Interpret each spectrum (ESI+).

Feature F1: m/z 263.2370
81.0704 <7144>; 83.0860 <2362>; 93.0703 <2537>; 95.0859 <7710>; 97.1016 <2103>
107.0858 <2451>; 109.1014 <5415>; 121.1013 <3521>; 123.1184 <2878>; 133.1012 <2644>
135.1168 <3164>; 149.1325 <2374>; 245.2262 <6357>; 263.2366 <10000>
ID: Composition C18H31O+; not identified further. RT = 5.5 min

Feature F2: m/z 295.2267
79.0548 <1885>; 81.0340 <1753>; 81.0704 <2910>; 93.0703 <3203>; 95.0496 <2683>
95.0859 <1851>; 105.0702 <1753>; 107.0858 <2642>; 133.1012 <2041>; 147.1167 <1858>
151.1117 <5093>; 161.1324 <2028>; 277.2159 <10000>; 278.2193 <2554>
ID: Composition C18H31O3+; not identified further. Likely class: Fatty Acyls. RT = 5.3 min

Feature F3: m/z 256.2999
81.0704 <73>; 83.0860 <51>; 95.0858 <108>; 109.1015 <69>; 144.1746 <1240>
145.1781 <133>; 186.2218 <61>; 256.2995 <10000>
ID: Composition C17H38N+; not identified further. RT = 5.5 min

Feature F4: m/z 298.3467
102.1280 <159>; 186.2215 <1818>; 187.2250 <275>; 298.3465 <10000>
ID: Composition C20H44N+; not identified further. Likely class: Organonitrogen compounds. RT = 5.2 min

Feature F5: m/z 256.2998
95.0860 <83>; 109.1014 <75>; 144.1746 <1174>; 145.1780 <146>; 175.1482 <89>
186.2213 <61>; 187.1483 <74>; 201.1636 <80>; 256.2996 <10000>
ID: Composition C17H38N+; not identified further. RT = 5.5 min

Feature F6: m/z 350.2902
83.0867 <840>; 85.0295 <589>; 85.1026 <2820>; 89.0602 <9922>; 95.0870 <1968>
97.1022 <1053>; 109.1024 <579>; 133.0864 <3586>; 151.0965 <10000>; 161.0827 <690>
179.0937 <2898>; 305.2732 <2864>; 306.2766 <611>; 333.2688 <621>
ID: C18H40NO5+; most likely C18H36O5 as [M+NH4]+. No structure assigned. RT = 6.5 min.
Ranked candidates for C18H36O5 [M+NH4]+: CCCCCCCCCCCOCCOCCOCCOC=O (in silico): 0.15; something else: 0.85

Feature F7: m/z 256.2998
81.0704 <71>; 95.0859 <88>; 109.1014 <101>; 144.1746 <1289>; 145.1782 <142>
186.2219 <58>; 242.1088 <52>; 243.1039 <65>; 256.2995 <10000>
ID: Composition C17H38N+; not identified further. RT = 5.4 min

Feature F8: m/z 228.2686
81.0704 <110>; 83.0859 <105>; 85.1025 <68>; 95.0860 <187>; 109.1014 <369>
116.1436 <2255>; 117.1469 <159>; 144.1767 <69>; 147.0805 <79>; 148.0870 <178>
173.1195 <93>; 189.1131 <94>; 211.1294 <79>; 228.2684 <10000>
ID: Composition C15H34N+; not identified further. RT = 5.3 min

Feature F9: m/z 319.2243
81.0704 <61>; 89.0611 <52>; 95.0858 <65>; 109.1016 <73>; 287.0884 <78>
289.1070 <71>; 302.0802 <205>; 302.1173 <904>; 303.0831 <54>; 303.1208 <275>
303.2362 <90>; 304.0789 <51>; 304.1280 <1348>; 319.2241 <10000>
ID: Unknown. RT = 5.3 min

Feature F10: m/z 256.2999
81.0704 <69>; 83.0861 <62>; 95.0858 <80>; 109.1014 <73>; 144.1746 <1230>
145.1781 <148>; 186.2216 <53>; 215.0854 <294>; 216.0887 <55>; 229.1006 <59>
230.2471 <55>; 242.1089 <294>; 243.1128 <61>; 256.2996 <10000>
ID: Composition C17H38N+; not identified further. RT = 5.3 min

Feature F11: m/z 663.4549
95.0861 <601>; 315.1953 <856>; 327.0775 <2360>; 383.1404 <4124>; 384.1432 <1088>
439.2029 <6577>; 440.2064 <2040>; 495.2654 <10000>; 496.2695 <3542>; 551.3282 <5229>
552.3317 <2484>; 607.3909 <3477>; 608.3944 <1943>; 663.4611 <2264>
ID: Neutral formula C42H63O4P ([M+H]+); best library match Tris(2,4-di-tert-butylphenyl)phosphate, SMILES CC(C)(C)c1ccc(OP(=O)(Oc2ccc(C(C)(C)C)cc2C(C)(C)C)Oc2ccc(C(C)(C)C)cc2C(C)(C)C)c(C(C)(C)C)c1. RT = 5.7 min

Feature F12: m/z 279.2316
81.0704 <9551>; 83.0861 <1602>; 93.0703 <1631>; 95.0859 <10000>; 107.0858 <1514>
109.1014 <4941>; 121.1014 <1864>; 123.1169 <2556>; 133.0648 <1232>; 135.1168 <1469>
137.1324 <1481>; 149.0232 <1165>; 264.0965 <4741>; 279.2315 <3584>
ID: Composition C18H31O2+; not identified further. Likely class: Fatty Acyls. RT = 5.1 min

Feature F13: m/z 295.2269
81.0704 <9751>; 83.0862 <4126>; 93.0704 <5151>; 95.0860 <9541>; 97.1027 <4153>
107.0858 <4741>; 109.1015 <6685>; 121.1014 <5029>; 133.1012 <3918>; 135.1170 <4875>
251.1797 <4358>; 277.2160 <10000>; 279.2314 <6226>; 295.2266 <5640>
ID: Composition C18H31O3+; not identified further. RT = 6.0 min

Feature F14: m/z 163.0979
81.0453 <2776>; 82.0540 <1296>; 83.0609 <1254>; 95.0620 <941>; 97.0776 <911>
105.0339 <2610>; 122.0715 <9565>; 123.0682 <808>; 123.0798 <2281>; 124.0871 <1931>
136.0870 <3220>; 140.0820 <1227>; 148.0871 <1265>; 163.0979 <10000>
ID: Composition C8H11N4+; not identified further. RT = 6.4 min

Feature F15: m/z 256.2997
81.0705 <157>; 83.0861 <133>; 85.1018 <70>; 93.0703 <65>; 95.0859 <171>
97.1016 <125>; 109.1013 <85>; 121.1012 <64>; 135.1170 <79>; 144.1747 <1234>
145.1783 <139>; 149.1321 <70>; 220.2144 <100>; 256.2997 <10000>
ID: Composition C17H38N+; not identified further. Likely class: Organonitrogen compounds. RT = 5.2 min

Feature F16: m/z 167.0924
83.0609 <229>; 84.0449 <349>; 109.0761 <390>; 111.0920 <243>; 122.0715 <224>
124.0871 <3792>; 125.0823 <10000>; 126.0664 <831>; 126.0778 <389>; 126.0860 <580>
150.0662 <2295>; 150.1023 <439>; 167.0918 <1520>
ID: C7H11N4O+; most likely C7H10N4O as [M+H]+. No structure assigned. Likely class: Organonitrogen compounds. RT = 6.4 min.
Ranked candidates for C7H10N4O [M+H]+: CC(=O)Nc1nc(C)nc(C)n1 (in silico): 0.06; CC(=O)Nc1nnc(C)c(C)n1 (in silico): 0.05; N-[6-(methylamino)pyrimidin-4-yl]acetamide, CNc1cc(NC(C)=O)ncn1: 0.04; something else: 0.85

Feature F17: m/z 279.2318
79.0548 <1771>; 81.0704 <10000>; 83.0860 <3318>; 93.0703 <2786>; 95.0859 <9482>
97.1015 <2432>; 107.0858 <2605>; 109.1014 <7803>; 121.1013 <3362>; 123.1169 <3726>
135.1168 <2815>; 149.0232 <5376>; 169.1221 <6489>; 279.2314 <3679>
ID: Composition C18H31O2+; not identified further. RT = 5.4 min

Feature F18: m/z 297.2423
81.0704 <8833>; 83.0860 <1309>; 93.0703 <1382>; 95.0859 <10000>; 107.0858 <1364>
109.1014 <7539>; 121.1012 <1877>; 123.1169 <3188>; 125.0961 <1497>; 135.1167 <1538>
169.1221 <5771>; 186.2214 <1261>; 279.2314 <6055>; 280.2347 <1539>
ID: Composition C18H33O3+; not identified further. RT = 5.3 min

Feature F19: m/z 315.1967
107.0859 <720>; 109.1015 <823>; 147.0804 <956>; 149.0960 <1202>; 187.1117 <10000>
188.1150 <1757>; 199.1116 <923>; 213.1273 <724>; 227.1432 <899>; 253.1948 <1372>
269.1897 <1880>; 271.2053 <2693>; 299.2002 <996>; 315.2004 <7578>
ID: Level 3: C20H26O3 | [M+H]+ | 1,4a-dimethyl-9-oxo-7-propan-2-yl-3,4,10,10a-tetrahydro-2H-phenanthrene-1-carboxylic acid or isomer | C12CC(=O)c3cc(C(C)C)ccc3C1(C)CCCC2(C)C(=O)O. RT = 5.7 min

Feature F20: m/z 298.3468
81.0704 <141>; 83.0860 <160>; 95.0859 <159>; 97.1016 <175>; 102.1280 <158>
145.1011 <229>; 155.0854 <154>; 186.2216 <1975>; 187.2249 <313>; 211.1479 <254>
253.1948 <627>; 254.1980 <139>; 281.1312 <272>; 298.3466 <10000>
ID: Composition C20H44N+; not identified further. RT = 5.3 min

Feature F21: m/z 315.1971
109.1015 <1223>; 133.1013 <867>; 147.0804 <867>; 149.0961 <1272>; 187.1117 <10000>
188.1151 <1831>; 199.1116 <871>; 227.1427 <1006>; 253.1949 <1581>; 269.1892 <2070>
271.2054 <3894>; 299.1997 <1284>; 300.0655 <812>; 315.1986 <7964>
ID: No confident match or formula. RT = 5.9 min

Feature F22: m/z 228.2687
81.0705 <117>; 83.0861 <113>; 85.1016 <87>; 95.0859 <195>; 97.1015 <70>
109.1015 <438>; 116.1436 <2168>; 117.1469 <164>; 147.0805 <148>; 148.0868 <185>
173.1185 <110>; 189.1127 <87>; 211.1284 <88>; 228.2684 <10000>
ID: Composition C15H34N+; not identified further. RT = 5.4 min

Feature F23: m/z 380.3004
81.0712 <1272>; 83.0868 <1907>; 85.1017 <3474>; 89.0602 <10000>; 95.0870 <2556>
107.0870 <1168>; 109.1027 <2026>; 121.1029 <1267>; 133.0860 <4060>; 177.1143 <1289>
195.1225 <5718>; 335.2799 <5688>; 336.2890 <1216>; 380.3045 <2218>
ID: C19H42NO6+; most likely C19H38O6 as [M+NH4]+. No structure assigned. RT = 6.1 min

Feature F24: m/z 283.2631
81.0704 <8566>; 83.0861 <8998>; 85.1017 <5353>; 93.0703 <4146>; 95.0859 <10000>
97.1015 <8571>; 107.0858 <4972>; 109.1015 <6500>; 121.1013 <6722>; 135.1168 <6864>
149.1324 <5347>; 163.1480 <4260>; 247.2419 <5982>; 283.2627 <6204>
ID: [M+H]+ of C18H34O2. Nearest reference: FA 18:1; the fit is partial. RT = 5.6 min

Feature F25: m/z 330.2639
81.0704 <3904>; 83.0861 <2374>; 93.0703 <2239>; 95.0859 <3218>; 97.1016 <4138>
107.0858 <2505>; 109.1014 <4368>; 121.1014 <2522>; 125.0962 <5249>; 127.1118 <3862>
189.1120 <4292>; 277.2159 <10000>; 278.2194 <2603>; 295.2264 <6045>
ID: C18H36NO4+; most likely C18H32O4 as [M+NH4]+. No structure assigned. RT = 5.3 min

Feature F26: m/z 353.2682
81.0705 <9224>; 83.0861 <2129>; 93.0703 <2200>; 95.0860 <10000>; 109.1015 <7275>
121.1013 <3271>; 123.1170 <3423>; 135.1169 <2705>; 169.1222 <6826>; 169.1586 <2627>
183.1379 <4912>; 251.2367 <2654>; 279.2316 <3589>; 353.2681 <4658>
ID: Composition C21H37O4+; not identified further. RT = 5.2 min

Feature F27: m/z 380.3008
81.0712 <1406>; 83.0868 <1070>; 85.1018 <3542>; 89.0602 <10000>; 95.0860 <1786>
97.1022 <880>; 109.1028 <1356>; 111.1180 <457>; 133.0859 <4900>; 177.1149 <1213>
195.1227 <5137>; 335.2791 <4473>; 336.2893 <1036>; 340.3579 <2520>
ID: C19H42NO6+; most likely C19H38O6 as [M+NH4]+. No structure assigned. RT = 6.3 min

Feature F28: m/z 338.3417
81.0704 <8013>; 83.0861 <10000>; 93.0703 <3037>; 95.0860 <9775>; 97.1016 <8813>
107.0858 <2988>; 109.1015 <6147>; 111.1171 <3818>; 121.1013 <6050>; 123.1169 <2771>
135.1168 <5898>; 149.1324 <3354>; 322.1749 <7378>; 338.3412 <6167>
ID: Composition C22H44NO+; not identified further. RT = 5.7 min

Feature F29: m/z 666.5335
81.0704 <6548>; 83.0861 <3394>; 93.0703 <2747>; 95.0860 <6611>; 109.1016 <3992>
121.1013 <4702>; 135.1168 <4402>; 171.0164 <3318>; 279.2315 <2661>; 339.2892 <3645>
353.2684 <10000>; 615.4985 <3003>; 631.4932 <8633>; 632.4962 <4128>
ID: Composition C39H72NO7+; not identified further. RT = 6.2 min

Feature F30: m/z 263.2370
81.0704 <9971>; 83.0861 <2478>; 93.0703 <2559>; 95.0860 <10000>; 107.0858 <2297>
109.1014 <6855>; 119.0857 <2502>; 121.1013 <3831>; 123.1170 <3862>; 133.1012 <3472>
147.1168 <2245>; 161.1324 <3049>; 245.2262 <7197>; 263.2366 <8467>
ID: Composition C18H31O+; not identified further. Likely class: Fatty Acyls. RT = 5.2 min

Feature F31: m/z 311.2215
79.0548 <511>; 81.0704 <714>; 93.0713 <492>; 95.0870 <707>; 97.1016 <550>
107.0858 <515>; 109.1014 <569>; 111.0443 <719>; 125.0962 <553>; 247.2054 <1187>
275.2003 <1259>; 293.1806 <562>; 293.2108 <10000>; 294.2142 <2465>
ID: Composition C18H31O4+; not identified further. RT = 5.1 min

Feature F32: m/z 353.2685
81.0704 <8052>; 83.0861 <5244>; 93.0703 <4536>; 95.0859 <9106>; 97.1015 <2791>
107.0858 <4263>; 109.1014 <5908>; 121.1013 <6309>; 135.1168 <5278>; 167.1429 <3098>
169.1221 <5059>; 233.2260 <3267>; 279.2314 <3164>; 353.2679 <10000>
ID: Composition C21H37O4+; not identified further. RT = 5.3 min

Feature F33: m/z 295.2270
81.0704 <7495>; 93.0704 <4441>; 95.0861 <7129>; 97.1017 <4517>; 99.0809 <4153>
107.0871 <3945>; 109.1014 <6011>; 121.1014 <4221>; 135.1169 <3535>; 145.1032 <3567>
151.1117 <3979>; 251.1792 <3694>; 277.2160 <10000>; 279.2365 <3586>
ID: Tentative: FA 18:3;O (C18H30O3, [M+H]+). Only the carbons, unsaturation and extra oxygens of the chain are known. RT = 5.9 min

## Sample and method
Source given for the study: Homo sapiens
Instrument: Q Exactive
Study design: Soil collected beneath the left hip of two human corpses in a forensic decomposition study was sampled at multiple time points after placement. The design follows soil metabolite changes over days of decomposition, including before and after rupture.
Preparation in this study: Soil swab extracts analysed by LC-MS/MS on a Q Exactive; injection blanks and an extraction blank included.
Time: 12 days since placement
Material: soil beneath corpse left hip
Health: post rupture
Setting: pine forest
Treatment: corpse decomposition
Project: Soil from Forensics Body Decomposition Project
Tags: Corpse, Swab, Decomposition
